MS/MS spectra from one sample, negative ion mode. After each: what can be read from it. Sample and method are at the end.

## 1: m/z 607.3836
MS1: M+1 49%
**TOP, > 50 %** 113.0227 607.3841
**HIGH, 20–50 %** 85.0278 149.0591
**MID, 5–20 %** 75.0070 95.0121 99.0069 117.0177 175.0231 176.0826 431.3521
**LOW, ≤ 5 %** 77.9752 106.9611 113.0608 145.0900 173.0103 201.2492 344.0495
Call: Ion C34H55O9-, likely [M-H]- of C34H56O9; structure open. tR 1.5 min. CE 30.
Peak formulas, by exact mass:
- 113.0227 C5H5O3-
- 113.0608 C6H9O2-
- 117.0177 C4H5O4-
- 149.0591 C9H9O2-
- 175.0231 C6H7O6-
- 176.0826 C11H12O2-•
- 431.3521 C28H47O3- (loss of C6H8O6)
- 607.3841 C34H55O9- (precursor)

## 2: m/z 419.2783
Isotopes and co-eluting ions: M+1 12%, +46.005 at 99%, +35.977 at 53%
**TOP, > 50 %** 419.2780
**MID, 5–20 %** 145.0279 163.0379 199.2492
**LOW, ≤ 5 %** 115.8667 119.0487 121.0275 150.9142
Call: Ion C25H39O5-, likely [M-H]- of C25H40O5; structure open. tR 0.7 min. CE 30.
Peak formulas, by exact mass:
- 119.0487 C8H7O-
- 145.0279 C9H5O2-
- 163.0379 C9H7O3-
- 419.2780 C25H39O5- (precursor)
Chance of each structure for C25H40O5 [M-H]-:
- O=C(C=Cc1ccc(O)cc1)OC(CCCCCCO)CCCCCCCCCO, p=0.18
- not listed, p=0.82

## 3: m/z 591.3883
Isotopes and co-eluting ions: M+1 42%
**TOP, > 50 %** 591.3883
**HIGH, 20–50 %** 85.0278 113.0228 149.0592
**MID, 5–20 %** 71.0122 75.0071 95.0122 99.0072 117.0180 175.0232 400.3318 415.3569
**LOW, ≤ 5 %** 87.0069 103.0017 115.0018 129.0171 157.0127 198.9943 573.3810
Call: The ion is C34H55O8-. tR 2.8 min. CE 30.
Peak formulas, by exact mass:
- 95.0122 C5H3O2-
- 99.0072 C4H3O3-
- 113.0228 C5H5O3-
- 117.0180 C4H5O4-
- 149.0592 C9H9O2-
- 157.0127 C6H5O5-
- 175.0232 C6H7O6-
- 400.3318 C27H44O2-•
- 415.3569 C28H47O2- (loss of C6H8O6)
- 591.3883 C34H55O8- (precursor)

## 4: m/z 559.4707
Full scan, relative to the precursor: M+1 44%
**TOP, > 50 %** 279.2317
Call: The ion is C36H63O4-. tR 1.9 min. CE 30.
Peak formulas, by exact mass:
- 279.2317 C18H31O2-

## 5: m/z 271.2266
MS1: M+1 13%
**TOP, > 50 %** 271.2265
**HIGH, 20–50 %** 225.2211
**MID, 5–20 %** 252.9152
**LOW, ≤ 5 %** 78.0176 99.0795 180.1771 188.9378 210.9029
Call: The ion is C16H31O3-. tR 0.8 min. CE 30.
Peak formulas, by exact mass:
- 225.2211 C15H29O- (loss of CH2O2)
- 271.2265 C16H31O3- (precursor)

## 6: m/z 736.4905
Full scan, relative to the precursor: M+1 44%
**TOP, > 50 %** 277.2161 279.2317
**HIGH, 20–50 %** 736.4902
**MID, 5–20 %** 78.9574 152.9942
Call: Ion C41H71NO8P-, likely [M-H]- of C41H72NO8P; structure open. tR 3.3 min. CE 30.
Peak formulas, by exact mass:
- 152.9942 C3H6O5P-
- 277.2161 C18H29O2-
- 279.2317 C18H31O2-
- 736.4902 C41H71NO8P- (precursor)
Chance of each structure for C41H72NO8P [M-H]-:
- CCC=CCC=CCC=CCCCCCCCC(=O)OCC(O)COP(=O)(O)OCCNC(=O)CCCCCCCC=CCC=CCCCCC, p=0.29
- not listed, p=0.71

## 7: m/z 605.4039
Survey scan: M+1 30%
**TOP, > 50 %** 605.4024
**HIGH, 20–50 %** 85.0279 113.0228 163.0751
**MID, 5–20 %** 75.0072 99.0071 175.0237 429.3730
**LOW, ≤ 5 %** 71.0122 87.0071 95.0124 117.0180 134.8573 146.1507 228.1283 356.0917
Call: Ion C35H57O8-, likely [M-H]- of C35H58O8; structure open. tR 2.9 min. CE 30.
Peak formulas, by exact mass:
- 75.0072 C2H3O3-
- 85.0279 C4H5O2-
- 95.0124 C5H3O2-
- 99.0071 C4H3O3-
- 113.0228 C5H5O3-
- 117.0180 C4H5O4-
- 163.0751 C10H11O2-
- 175.0237 C6H7O6-
- 429.3730 C29H49O2- (loss of C6H8O6)
- 605.4024 C35H57O8- (precursor)
Chance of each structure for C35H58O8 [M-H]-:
- Cc1c(C)c2c(c(C)c1OC1OC(C(=O)O)C(O)C(O)C1O)CCC(C)(CCCC(C)CCCC(C)CCCC(C)C)O2 (in silico), p=0.18
- not listed, p=0.82

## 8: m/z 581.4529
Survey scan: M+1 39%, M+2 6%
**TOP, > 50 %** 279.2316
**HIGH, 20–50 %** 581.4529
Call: The ion is C36H62NaO4-. This ion alone may not settle the call. tR 1.9 min. CE 30.
Peak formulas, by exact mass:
- 279.2316 C18H31O2-
- 581.4529 C36H62NaO4- (precursor)

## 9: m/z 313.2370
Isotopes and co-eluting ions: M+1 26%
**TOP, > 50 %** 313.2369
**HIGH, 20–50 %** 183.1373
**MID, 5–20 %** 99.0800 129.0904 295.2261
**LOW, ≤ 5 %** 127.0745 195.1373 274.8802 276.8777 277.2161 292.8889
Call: FA 18:1;O2, C18H34O4, [M-H]- (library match). tR 0.6 min. CE 30.
Peak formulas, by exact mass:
- 99.0800 C6H11O-
- 127.0745 C7H11O2- (loss of C11H22O2)
- 129.0904 C7H13O2- (loss of C11H20O2)
- 183.1373 C11H19O2- (loss of C7H14O2)
- 195.1373 C12H19O2- (loss of C6H14O2)
- 277.2161 C18H29O2- (loss of 2 H2O)
- 295.2261 C18H31O3- (loss of H2O)
- 313.2369 C18H33O4- (precursor)

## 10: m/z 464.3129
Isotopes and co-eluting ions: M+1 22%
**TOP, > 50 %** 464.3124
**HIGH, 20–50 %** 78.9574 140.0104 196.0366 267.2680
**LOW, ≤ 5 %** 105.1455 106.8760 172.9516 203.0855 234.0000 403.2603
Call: The ion is C23H47NO6P-. tR 2.5 min. CE 30.
Peak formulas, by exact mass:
- 140.0104 C2H7NO4P-
- 196.0366 C5H11NO5P-
- 267.2680 C18H35O- (loss of C5H12NO5P)
- 403.2603 C21H40O5P- (loss of C2H7NO)
- 464.3124 C23H47NO6P- (precursor)

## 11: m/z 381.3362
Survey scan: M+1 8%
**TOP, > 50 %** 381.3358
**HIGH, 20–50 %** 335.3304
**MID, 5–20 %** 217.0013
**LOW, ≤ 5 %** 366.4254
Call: The ion is C24H45O3-. tR 3.0 min. CE 30.
Peak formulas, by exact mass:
- 335.3304 C23H43O- (loss of CH2O2)
- 381.3358 C24H45O3- (precursor)

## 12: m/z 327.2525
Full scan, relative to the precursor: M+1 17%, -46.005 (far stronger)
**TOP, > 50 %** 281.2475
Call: The ion is C19H35O4-. tR 2.6 min. CE 30.
Peak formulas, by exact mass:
- 281.2475 C18H33O2- (loss of CH2O2)

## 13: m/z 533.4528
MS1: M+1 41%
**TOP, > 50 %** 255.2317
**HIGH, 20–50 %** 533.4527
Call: The ion is C32H62NaO4-. This ion alone may not settle the call. tR 2.3 min. CE 30.
Peak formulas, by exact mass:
- 255.2317 C16H31O2-
- 533.4527 C32H62NaO4- (precursor)

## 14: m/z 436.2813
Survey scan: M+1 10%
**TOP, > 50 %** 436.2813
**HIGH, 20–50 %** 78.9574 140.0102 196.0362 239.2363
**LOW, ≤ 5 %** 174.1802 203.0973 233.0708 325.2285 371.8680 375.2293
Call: The ion is C21H43NO6P-. tR 1.7 min. CE 30.
Peak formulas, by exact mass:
- 140.0102 C2H7NO4P-
- 196.0362 C5H11NO5P-
- 239.2363 C16H31O- (loss of C5H12NO5P)
- 375.2293 C19H36O5P- (loss of C2H7NO)
- 436.2813 C21H43NO6P- (precursor)

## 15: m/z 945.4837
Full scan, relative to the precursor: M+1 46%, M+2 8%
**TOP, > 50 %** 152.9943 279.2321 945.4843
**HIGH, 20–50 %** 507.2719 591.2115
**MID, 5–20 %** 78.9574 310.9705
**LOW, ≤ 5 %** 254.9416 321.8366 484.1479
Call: DLCL 36:4, CCCCCC=CC=CCCCCCCCCC(=O)OCC(O)COP(=O)(O)OCC(O)COP(=O)(O)OCC(O)COC(=O)CCCCCCCCC=CC=CCCCCC or a close isomer (C45H82O15P2, [M+Na-2H]-). Class: Glycerophospholipids. This ion alone may not settle the call. tR 3.1 min. CE 30.
Peak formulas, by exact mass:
- 254.9416 C3H6NaO8P2-
- 279.2321 C18H31O2-
- 945.4843 C45H80NaO15P2- (precursor)

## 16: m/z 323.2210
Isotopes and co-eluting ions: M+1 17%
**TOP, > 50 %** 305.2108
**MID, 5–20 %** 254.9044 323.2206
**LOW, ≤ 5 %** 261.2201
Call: Formula C19H32O4 ([M-H]-), rings plus double bonds: 4. No structure assigned. tR 0.6 min. CE 30.
Peak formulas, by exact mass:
- 261.2201 C18H29O- (loss of CH2O3)
- 305.2108 C19H29O3- (loss of H2O)
- 323.2206 C19H31O4- (precursor)

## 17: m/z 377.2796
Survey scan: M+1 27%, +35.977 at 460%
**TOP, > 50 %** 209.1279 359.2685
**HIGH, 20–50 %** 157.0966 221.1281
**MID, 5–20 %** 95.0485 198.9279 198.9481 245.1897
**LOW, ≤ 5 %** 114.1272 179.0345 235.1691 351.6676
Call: Ion formula probably C22H37N2O3-. This ion alone may not settle the call. tR 0.7 min. CE 30.
Peak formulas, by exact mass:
- 95.0485 C6H7O-
- 157.0966 C7H13N2O2-
- 209.1279 C11H17N2O2- (loss of C11H20O)
- 221.1281 C12H17N2O2- (loss of C10H20O)
- 245.1897 C17H25O- (loss of C5H12N2O2)
- 359.2685 C22H35N2O2- (loss of H2O)

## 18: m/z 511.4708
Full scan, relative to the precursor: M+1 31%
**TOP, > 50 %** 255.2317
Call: The ion is C32H63O4-. tR 2.3 min. CE 30.
Peak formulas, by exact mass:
- 255.2317 C16H31O2-

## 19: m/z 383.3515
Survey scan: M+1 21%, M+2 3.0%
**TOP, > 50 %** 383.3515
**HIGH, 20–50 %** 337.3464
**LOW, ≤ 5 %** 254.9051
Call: The ion is C24H47O3-. Class: Fatty Acyls. tR 3.4 min. CE 30.
Peak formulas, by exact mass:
- 337.3464 C23H45O- (loss of CH2O2)
- 383.3515 C24H47O3- (precursor)

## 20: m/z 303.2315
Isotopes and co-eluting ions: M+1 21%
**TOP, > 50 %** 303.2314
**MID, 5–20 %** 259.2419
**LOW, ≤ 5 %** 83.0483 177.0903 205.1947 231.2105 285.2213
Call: The ion is C20H31O2-. tR 1.8 min. CE 30.
Peak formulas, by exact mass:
- 177.0903 C11H13O2- (loss of C9H18)
- 205.1947 C15H25- (loss of C5H6O2)
- 231.2105 C17H27- (loss of C3H4O2)
- 259.2419 C19H31- (loss of CO2)
- 285.2213 C20H29O- (loss of H2O)
- 303.2314 C20H31O2- (precursor)

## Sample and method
Organism or sample type: Homo sapiens
Acquired on: Thermo Q Exactive Plus Orbitrap
Study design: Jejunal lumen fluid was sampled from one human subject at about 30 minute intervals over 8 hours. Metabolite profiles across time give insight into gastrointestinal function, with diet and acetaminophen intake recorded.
Material: jejunum lumen supernatant
Method: CSH, negative mode
Time: time point 13
Sample: factor: Time point 13
Title: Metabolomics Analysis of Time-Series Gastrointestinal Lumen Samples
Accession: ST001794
